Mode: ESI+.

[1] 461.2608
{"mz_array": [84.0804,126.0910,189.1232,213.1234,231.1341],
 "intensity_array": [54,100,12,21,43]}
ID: Composition C20H37N4O8+; not identified further. Retention time: 1.7 min.
Peaks:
- 84.0804 = C5H10N+
- 126.0910 = C7H12NO+
- 189.1232 = C8H17N2O3+
- 213.1234 = C10H17N2O3+
- 231.1341 = C10H19N2O4+
Candidates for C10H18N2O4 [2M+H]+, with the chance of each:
- N,N'-Diacetyl-lysine, CC(=O)NCCCCC(NC(C)=O)C(=O)O: 0.30
- not listed: 0.70

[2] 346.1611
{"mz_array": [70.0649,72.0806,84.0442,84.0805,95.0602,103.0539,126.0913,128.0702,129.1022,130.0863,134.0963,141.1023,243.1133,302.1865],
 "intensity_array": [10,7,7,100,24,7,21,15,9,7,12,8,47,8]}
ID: C14H24N3O7+; most likely C14H23N3O7 as [M+H]+. No structure assigned. Retention time: 1.6 min.
Peaks:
- 70.0649 = C4H8N+
- 72.0806 = C4H10N+
- 84.0442 = C4H6NO+
- 84.0805 = C5H10N+
- 95.0602 = C5H7N2+
- 103.0539 = C8H7+
- 126.0913 = C7H12NO+
- 128.0702 = C6H10NO2+
- 129.1022 = C6H13N2O+
- 130.0863 = C6H12NO2+
- 134.0963 = C9H12N+
- 141.1023 = C7H13N2O+

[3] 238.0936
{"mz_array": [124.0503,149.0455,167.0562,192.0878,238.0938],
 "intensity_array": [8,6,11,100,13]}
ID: C9H12N5O3+; most likely C9H11N5O3 as [M+H]+. No structure assigned. Retention time: 1.4 min.
Peaks:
- 124.0503 = C5H6N3O+
- 149.0455 = C6H5N4O+ (C3H7NO2 lost)
- 167.0562 = C6H7N4O2+ (C3H5NO lost)
- 192.0878 = C8H10N5O+ (CH2O2 lost)
- 238.0938 = C9H12N5O3+ (precursor)

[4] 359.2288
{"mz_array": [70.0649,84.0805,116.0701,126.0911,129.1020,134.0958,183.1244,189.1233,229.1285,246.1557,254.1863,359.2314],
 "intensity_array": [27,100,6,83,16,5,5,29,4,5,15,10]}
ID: C16H31N4O5+; most likely C16H30N4O5 as [M+H]+. No structure assigned. Retention time: 1.4 min.
Peaks:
- 70.0649 = C4H8N+
- 84.0805 = C5H10N+
- 116.0701 = C5H10NO2+
- 126.0911 = C7H12NO+
- 129.1020 = C6H13N2O+
- 134.0958 = C9H12N+
- 183.1244 = C8H15N4O+
- 189.1233 = C8H17N2O3+
- 229.1285 = C9H17N4O3+
- 254.1863 = C13H24N3O2+
- 359.2314 = C16H31N4O5+ (precursor)

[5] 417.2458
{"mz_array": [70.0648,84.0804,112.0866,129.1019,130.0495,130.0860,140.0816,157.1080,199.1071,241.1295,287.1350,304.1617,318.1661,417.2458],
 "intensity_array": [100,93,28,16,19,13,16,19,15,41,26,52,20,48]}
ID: C17H33N6O6+; most likely C17H32N6O6 as [M+H]+. No structure assigned. Retention time: 1.7 min.
Peaks:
- 70.0648 = C4H8N+
- 84.0804 = C5H10N+
- 112.0866 = C5H10N3+
- 129.1019 = C6H13N2O+
- 130.0495 = C5H8NO3+
- 130.0860 = C6H12NO2+
- 140.0816 = C6H10N3O+
- 157.1080 = C6H13N4O+
- 199.1071 = C9H15N2O3+
- 241.1295 = C10H17N4O3+
- 287.1350 = C11H19N4O5+
- 304.1617 = C11H22N5O5+
- 318.1661 = C13H24N3O6+ (C4H9N3 lost)
- 417.2458 = C17H33N6O6+ (precursor)

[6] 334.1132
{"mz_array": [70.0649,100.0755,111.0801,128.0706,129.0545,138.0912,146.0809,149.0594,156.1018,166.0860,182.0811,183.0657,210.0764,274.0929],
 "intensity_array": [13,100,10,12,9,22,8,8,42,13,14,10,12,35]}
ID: Composition C13H20NO9+; not identified further. Retention time: 1.4 min.
Peaks:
- 70.0649 = C4H8N+
- 100.0755 = C5H10NO+
- 111.0801 = C7H11O+
- 128.0706 = C6H10NO2+
- 129.0545 = C6H9O3+
- 138.0912 = C8H12NO+
- 146.0809 = C6H12NO3+
- 149.0594 = C9H9O2+
- 156.1018 = C8H14NO2+
- 166.0860 = C9H12NO2+
- 182.0811 = C9H12NO3+
- 183.0657 = C9H11O4+
- 210.0764 = C10H12NO4+
- 274.0929 = C11H16NO7+ (C2H4O2 lost)

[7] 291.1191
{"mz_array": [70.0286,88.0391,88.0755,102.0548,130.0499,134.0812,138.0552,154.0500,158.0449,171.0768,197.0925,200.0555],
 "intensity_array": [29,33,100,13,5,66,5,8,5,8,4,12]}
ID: C11H19N2O7+; most likely C11H18N2O7 as [M+H]+. No structure assigned. Retention time: 1.6 min.
Peaks:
- 70.0286 = C3H4NO+
- 88.0391 = C3H6NO2+
- 88.0755 = C4H10NO+
- 102.0548 = C4H8NO2+
- 130.0499 = C5H8NO3+
- 134.0812 = C5H12NO3+
- 138.0552 = C7H8NO2+
- 154.0500 = C7H8NO3+
- 158.0449 = C6H8NO4+
- 171.0768 = C7H11N2O3+
- 197.0925 = C9H13N2O3+ (C2H6O4 lost)
- 200.0555 = C8H10NO5+ (C3H9NO2 lost)

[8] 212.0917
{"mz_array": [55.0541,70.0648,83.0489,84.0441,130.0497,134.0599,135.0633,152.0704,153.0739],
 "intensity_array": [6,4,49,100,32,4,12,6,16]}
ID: Composition C10H14NO4+; not identified further. Possibly formed in the source. Retention time: 1.4 min.
Peaks:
- 55.0541 = C4H7+
- 70.0648 = C4H8N+
- 83.0489 = C5H7O+
- 84.0441 = C4H6NO+
- 130.0497 = C5H8NO3+ (C5H6O lost)
- 134.0599 = C8H8NO+ (C2H6O3 lost)
- 152.0704 = C8H10NO2+ (C2H4O2 lost)

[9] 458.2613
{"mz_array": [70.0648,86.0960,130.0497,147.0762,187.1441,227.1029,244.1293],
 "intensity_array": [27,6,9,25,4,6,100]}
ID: Composition C20H36N5O7+; not identified further. Retention time: 1.7 min.
Peaks:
- 70.0648 = C4H8N+
- 86.0960 = C5H12N+
- 130.0497 = C5H8NO3+
- 147.0762 = C5H11N2O3+
- 187.1441 = C9H19N2O2+
- 227.1029 = C10H15N2O4+
- 244.1293 = C10H18N3O4+

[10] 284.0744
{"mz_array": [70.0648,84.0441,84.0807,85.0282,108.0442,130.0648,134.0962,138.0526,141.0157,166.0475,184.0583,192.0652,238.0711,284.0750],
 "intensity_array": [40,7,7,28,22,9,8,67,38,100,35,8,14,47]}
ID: C10H15NNaO7+; most likely C10H15NO7 as [M+Na]+. No structure assigned. Likely class: Carboxylic acids and derivatives. Retention time: 1.6 min.
Peaks:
- 70.0648 = C4H8N+
- 84.0441 = C4H6NO+
- 84.0807 = C5H10N+
- 85.0282 = C4H5O2+
- 108.0442 = C6H6NO+
- 130.0648 = C9H8N+
- 138.0526 = C5H9NNaO2+
- 141.0157 = C4H6NaO4+
- 166.0475 = C6H9NNaO3+
- 184.0583 = C6H11NNaO4+
- 192.0652 = C10H10NO3+ (H5NaO4 lost)
- 284.0750 = C10H15NNaO7+ (precursor)
Candidates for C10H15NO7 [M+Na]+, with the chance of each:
- 2-(3-carboxypropanoylamino)hexanedioic acid, O=C(O)CCCC(NC(=O)CCC(=O)O)C(=O)O: 0.49
- CC(=O)NC(CCOC(=O)CCC(=O)O)C(=O)O (in silico): 0.04
- not listed: 0.47

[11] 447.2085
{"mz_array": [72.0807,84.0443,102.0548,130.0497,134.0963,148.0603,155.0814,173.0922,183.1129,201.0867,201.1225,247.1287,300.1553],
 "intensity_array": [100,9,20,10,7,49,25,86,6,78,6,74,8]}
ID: C18H31N4O9+; most likely C18H30N4O9 as [M+H]+. No structure assigned. Retention time: 1.4 min.
Peaks:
- 72.0807 = C4H10N+
- 84.0443 = C4H6NO+
- 102.0548 = C4H8NO2+
- 130.0497 = C5H8NO3+
- 134.0963 = C9H12N+
- 148.0603 = C5H10NO4+
- 155.0814 = C7H11N2O2+
- 173.0922 = C7H13N2O3+
- 183.1129 = C9H15N2O2+
- 201.0867 = C8H13N2O4+
- 201.1225 = C9H17N2O3+
- 247.1287 = C10H19N2O5+
- 300.1553 = C13H22N3O5+
Candidates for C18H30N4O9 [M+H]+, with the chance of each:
- CC(N)C(=O)NC(CCC(=O)O)C(=O)NC(C(=O)NC(CCC(=O)O)C(=O)O)C(C)C (in silico): 0.09
- CC(NC(=O)C(N)CCC(=O)O)C(=O)NC(C(=O)NC(CCC(=O)O)C(=O)O)C(C)C (in silico): 0.03
- not listed: 0.88

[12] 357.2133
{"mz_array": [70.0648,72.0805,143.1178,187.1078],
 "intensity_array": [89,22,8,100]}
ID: C16H29N4O5+; most likely C16H28N4O5 as [M+H]+. No structure assigned. Likely class: Polypeptides. Retention time: 1.5 min.
Peaks:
- 70.0648 = C4H8N+
- 72.0805 = C4H10N+
- 143.1178 = C7H15N2O+
- 187.1078 = C8H15N2O3+
Candidates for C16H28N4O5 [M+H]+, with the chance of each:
- CC(NC(=O)C1CCCN1C(=O)C(C)NC(=O)C(N)C(C)C)C(=O)O: 0.48
- CC(N)C(=O)NC(C(=O)N1CCCC1C(=O)NC(C)C(=O)O)C(C)C: 0.15
- not listed: 0.37

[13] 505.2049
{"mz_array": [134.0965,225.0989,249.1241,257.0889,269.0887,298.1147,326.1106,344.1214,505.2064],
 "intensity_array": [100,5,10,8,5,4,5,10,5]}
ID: Not annotated. Retention time: 1.5 min.

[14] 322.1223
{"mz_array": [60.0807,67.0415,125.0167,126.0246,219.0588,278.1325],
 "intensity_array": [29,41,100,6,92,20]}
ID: Ion C15H20N3O3S+; neutral C15H19N3O3S, RDBE 8; structure open. Retention time: 1.4 min.
Peaks:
- 60.0807 = C3H10N+
- 125.0167 = C5H5N2S+
- 219.0588 = C11H11N2OS+
- 278.1325 = C14H20N3OS+ (CO2 lost)

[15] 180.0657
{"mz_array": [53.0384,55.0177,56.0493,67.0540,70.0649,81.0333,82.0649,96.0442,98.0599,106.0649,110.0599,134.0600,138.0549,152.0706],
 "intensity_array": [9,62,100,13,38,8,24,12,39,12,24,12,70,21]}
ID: Composition C9H10NO3+; not identified further. Possibly formed in the source. Retention time: 1.6 min.
Peaks:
- 53.0384 = C4H5+
- 55.0177 = C3H3O+
- 56.0493 = C3H6N+
- 67.0540 = C5H7+
- 81.0333 = C5H5O+ (C4H5NO2 lost)
- 82.0649 = C5H8N+ (C4H2O3 lost)
- 96.0442 = C5H6NO+ (C4H4O2 lost)
- 98.0599 = C5H8NO+ (C4H2O2 lost)
- 106.0649 = C7H8N+ (C2H2O3 lost)
- 110.0599 = C6H8NO+ (C3H2O2 lost)
- 134.0600 = C8H8NO+ (CH2O2 lost)
- 138.0549 = C7H8NO2+ (C2H2O lost)
- 152.0706 = C8H10NO2+ (CO lost)

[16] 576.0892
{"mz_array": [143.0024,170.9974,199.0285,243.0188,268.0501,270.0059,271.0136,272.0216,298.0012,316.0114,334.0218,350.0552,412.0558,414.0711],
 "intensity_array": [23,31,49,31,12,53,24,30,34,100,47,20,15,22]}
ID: Unknown. Retention time: 1.6 min.

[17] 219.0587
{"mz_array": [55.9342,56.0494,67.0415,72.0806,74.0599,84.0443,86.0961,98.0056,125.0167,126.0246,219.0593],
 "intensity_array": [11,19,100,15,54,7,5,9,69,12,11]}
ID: Ion formula probably C11H11N2OS+. Retention time: 1.4 min.
Peaks:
- 56.0494 = C3H6N+
- 84.0443 = C4H6NO+
- 98.0056 = C4H4NS+
- 125.0167 = C5H5N2S+ (C6H6O lost)
- 126.0246 = C5H6N2S+•
- 219.0593 = C11H11N2OS+ (precursor)

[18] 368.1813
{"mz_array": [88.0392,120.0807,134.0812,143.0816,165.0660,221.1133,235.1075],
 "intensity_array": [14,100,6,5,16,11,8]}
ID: C17H26N3O6+; most likely C17H25N3O6 as [M+H]+. No structure assigned. Likely class: Carboxylic acids and derivatives. Retention time: 1.6 min.
Peaks:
- 88.0392 = C3H6NO2+
- 120.0807 = C8H10N+
- 134.0812 = C5H12NO3+
- 143.0816 = C6H11N2O2+
- 165.0660 = C8H9N2O2+
- 221.1133 = C8H17N2O5+
- 235.1075 = C12H15N2O3+

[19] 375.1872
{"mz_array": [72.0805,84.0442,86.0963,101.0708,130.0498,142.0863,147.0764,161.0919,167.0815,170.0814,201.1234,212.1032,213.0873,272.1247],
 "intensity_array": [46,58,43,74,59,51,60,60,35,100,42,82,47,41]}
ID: C15H27N4O7+; most likely C15H26N4O7 as [M+H]+. No structure assigned. Retention time: 1.4 min.
Peaks:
- 72.0805 = C4H10N+
- 84.0442 = C4H6NO+
- 86.0963 = C5H12N+
- 101.0708 = C4H9N2O+
- 130.0498 = C5H8NO3+
- 142.0863 = C7H12NO2+
- 147.0764 = C5H11N2O3+
- 161.0919 = C6H13N2O3+
- 167.0815 = C8H11N2O2+
- 170.0814 = C8H12NO3+
- 201.1234 = C9H17N2O3+
- 212.1032 = C9H14N3O3+
- 213.0873 = C9H13N2O4+
- 272.1247 = C11H18N3O5+

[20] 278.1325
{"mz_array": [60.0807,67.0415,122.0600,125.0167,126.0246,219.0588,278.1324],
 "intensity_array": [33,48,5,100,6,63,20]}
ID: Level 4: C14H20N3OS+. May be an in-source fragment of scan 14. Retention time: 1.4 min.
Peaks:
- 60.0807 = C3H10N+
- 122.0600 = C7H8NO+
- 125.0167 = C5H5N2S+
- 219.0588 = C11H11N2OS+ (C3H9N lost)
- 278.1324 = C14H20N3OS+ (precursor)

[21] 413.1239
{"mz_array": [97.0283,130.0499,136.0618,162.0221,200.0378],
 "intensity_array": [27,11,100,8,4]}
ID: C15H21N6O6S+; most likely C15H20N6O6S as [M+H]+. No structure assigned. Likely class: 5'-deoxyribonucleosides. Retention time: 1.4 min.
Peaks:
- 97.0283 = C5H5O2+
- 130.0499 = C5H8NO3+
- 136.0618 = C5H6N5+
- 162.0221 = C5H8NO3S+
- 200.0378 = C8H10NO3S+
Candidates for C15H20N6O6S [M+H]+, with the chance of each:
- CC(=O)NC(CSCC1OC(n2cnc3c(N)ncnc32)C(O)C1O)C(=O)O (in silico): 0.22
- not listed: 0.78

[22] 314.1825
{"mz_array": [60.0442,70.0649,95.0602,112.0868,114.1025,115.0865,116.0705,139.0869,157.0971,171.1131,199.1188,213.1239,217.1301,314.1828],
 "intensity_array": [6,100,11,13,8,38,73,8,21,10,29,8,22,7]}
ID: C13H24N5O4+; most likely C13H23N5O4 as [M+H]+. No structure assigned. Retention time: 1.5 min.
Peaks:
- 60.0442 = C2H6NO+
- 70.0649 = C4H8N+
- 95.0602 = C5H7N2+
- 112.0868 = C5H10N3+
- 114.1025 = C5H12N3+
- 115.0865 = C5H11N2O+
- 116.0705 = C5H10NO2+
- 139.0869 = C7H11N2O+
- 157.0971 = C7H13N2O2+
- 171.1131 = C8H15N2O2+
- 199.1188 = C8H15N4O2+
- 213.1239 = C10H17N2O3+
- 217.1301 = C8H17N4O3+ (C5H7NO lost)
- 314.1828 = C13H24N5O4+ (precursor)
Candidates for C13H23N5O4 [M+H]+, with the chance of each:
- CC(=O)NC(CCCNC(=N)N)C(=O)N1CCCC1C(=O)O (in silico): 0.21
- not listed: 0.79

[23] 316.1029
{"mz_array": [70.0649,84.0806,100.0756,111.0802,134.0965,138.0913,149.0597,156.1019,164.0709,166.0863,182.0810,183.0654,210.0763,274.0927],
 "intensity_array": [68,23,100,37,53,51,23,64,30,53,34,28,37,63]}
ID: Composition C13H18NO8+; not identified further. Retention time: 1.5 min.
Peaks:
- 70.0649 = C4H8N+
- 84.0806 = C5H10N+
- 100.0756 = C5H10NO+
- 111.0802 = C7H11O+
- 134.0965 = C9H12N+
- 138.0913 = C8H12NO+
- 149.0597 = C9H9O2+
- 156.1019 = C8H14NO2+
- 164.0709 = C9H10NO2+
- 166.0863 = C9H12NO2+
- 182.0810 = C9H12NO3+
- 183.0654 = C9H11O4+
- 210.0763 = C10H12NO4+
- 274.0927 = C11H16NO7+ (C2H2O lost)

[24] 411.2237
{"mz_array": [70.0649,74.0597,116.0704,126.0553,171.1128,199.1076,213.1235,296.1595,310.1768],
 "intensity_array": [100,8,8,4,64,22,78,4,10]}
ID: C19H31N4O6+; most likely C19H30N4O6 as [M+H]+. No structure assigned. Likely class: Polypeptides. Retention time: 1.5 min.
Peaks:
- 70.0649 = C4H8N+
- 74.0597 = C3H8NO+
- 116.0704 = C5H10NO2+
- 126.0553 = C6H8NO2+
- 171.1128 = C8H15N2O2+
- 199.1076 = C9H15N2O3+
- 213.1235 = C10H17N2O3+
- 296.1595 = C14H22N3O4+
- 310.1768 = C15H24N3O4+
Candidates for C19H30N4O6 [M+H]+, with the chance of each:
- CC(O)C(N)C(=O)N1CCCC1C(=O)N1CCCC1C(=O)N1CCCC1C(=O)O (in silico): 0.22
- not listed: 0.78

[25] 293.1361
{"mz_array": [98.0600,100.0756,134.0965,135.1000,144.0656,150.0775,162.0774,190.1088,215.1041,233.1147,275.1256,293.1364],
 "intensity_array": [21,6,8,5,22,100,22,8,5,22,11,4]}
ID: Formula only (level 4): C12H16N6O3, [M+H]+. Retention time: 1.6 min.
Peaks:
- 98.0600 = C5H8NO+
- 100.0756 = C5H10NO+
- 134.0965 = C9H12N+
- 144.0656 = C6H10NO3+
- 150.0775 = C6H8N5+
- 162.0774 = C7H8N5+
- 190.1088 = C9H12N5+
- 215.1041 = C10H11N6+ (C2H6O3 lost)
- 233.1147 = C10H13N6O+ (C2H4O2 lost)
- 275.1256 = C12H15N6O2+ (H2O lost)
- 293.1364 = C12H17N6O3+ (precursor)

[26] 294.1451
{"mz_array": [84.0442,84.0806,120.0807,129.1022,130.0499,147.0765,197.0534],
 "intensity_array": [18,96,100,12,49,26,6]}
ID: Formula C14H19N3O4, ion [M+H]+. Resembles Phe-Gln (C(=O)(O)C(CCC(N)=O)NC(=O)C(N)Cc1ccccc1) but not peak for peak; possibly an isomer. Retention time: 1.5 min.
Peaks:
- 84.0442 = C4H6NO+
- 84.0806 = C5H10N+
- 120.0807 = C8H10N+
- 129.1022 = C6H13N2O+
- 130.0499 = C5H8NO3+
- 147.0765 = C5H11N2O3+

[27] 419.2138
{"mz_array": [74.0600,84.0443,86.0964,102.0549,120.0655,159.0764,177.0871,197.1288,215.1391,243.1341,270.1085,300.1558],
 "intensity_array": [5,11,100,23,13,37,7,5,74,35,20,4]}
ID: C17H31N4O8+; most likely C17H30N4O8 as [M+H]+. No structure assigned. Retention time: 1.7 min.
Peaks:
- 74.0600 = C3H8NO+
- 84.0443 = C4H6NO+
- 86.0964 = C5H12N+
- 102.0549 = C4H8NO2+
- 120.0655 = C4H10NO3+
- 159.0764 = C6H11N2O3+
- 177.0871 = C6H13N2O4+
- 197.1288 = C10H17N2O2+
- 215.1391 = C10H19N2O3+
- 243.1341 = C11H19N2O4+
- 270.1085 = C11H16N3O5+
- 300.1558 = C13H22N3O5+

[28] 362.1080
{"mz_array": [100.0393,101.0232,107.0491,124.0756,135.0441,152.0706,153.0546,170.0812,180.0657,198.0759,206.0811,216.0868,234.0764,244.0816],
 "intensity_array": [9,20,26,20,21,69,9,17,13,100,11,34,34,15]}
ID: Composition C14H20NO10+; not identified further. Likely class: Carboxylic acids and derivatives. Retention time: 1.5 min.
Peaks:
- 100.0393 = C4H6NO2+
- 101.0232 = C4H5O3+
- 107.0491 = C7H7O+
- 124.0756 = C7H10NO+
- 135.0441 = C8H7O2+
- 152.0706 = C8H10NO2+
- 153.0546 = C8H9O3+
- 170.0812 = C8H12NO3+
- 180.0657 = C9H10NO3+
- 198.0759 = C9H12NO4+
- 206.0811 = C11H12NO3+
- 216.0868 = C9H14NO5+
- 234.0764 = C12H12NO4+
- 244.0816 = C10H14NO6+

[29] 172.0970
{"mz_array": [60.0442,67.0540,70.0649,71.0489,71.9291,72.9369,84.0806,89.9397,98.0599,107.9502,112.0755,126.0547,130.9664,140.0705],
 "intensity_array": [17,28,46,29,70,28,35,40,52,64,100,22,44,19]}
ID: Composition C8H14NO3+; not identified further. Retention time: 1.4 min.
Peaks:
- 60.0442 = C2H6NO+
- 67.0540 = C5H7+
- 70.0649 = C4H8N+
- 71.0489 = C4H7O+
- 84.0806 = C5H10N+ (C3H4O3 lost)
- 98.0599 = C5H8NO+ (C3H6O2 lost)
- 112.0755 = C6H10NO+ (C2H4O2 lost)
- 126.0547 = C6H8NO2+ (C2H6O lost)
- 140.0705 = C7H10NO2+ (CH4O lost)

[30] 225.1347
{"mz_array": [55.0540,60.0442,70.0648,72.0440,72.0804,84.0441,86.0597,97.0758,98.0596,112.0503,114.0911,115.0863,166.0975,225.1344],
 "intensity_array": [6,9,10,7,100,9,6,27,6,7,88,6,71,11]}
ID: C10H17N4O2+; most likely C10H16N4O2 as [M+H]+. No structure assigned. Retention time: 1.5 min.
Peaks:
- 55.0540 = C4H7+
- 60.0442 = C2H6NO+
- 70.0648 = C4H8N+
- 72.0440 = C3H6NO+
- 72.0804 = C4H10N+
- 84.0441 = C4H6NO+
- 86.0597 = C4H8NO+
- 97.0758 = C5H9N2+
- 98.0596 = C5H8NO+
- 112.0503 = C4H6N3O+
- 114.0911 = C6H12NO+
- 115.0863 = C5H11N2O+
- 166.0975 = C8H12N3O+ (C2H5NO lost)
- 225.1344 = C10H17N4O2+ (precursor)

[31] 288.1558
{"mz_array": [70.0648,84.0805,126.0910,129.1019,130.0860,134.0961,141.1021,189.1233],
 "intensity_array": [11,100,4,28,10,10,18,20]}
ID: C12H22N3O5+; most likely C12H21N3O5 as [M+H]+. No structure assigned. Likely class: Carboxylic acids and derivatives. Retention time: 1.4 min.
Peaks:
- 70.0648 = C4H8N+
- 84.0805 = C5H10N+
- 126.0910 = C7H12NO+
- 129.1019 = C6H13N2O+
- 130.0860 = C6H12NO2+
- 134.0961 = C9H12N+
- 141.1021 = C7H13N2O+
- 189.1233 = C8H17N2O3+ (C4H5NO2 lost)
Candidates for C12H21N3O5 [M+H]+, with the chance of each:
- CC(=O)NCC(=O)NCCCCC(NC(C)=O)C(=O)O (in silico): 0.15
- CC(=O)NCCCCC(NC(=O)CNC(C)=O)C(=O)O (in silico): 0.04
- not listed: 0.81

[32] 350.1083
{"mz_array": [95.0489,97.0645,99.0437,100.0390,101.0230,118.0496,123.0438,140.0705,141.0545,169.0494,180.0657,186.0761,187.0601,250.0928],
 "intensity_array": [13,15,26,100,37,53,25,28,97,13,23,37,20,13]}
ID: Composition C13H20NO10+; not identified further. Retention time: 1.5 min.
Peaks:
- 95.0489 = C6H7O+
- 97.0645 = C6H9O+
- 99.0437 = C5H7O2+
- 100.0390 = C4H6NO2+
- 101.0230 = C4H5O3+
- 118.0496 = C4H8NO3+
- 123.0438 = C7H7O2+
- 140.0705 = C7H10NO2+
- 141.0545 = C7H9O3+
- 169.0494 = C8H9O4+
- 180.0657 = C9H10NO3+
- 186.0761 = C8H12NO4+
- 187.0601 = C8H11O5+
- 250.0928 = C9H16NO7+

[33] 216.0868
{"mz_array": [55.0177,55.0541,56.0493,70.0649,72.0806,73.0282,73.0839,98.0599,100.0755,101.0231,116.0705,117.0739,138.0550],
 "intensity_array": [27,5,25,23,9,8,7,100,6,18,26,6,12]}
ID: Composition C9H14NO5+; not identified further. Retention time: 1.5 min.
Peaks:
- 55.0177 = C3H3O+
- 55.0541 = C4H7+
- 56.0493 = C3H6N+
- 70.0649 = C4H8N+
- 72.0806 = C4H10N+
- 73.0282 = C3H5O2+
- 98.0599 = C5H8NO+
- 100.0755 = C5H10NO+
- 101.0231 = C4H5O3+
- 116.0705 = C5H10NO2+
- 138.0550 = C7H8NO2+ (C2H6O3 lost)

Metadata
Species: Amycolatopsis japonicum
MS platform: Orbitrap ID-X
Preparation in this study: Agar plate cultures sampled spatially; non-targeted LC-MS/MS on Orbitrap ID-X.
Genotype: EDDS gene deletion mutant
Setting: agar plate
Study: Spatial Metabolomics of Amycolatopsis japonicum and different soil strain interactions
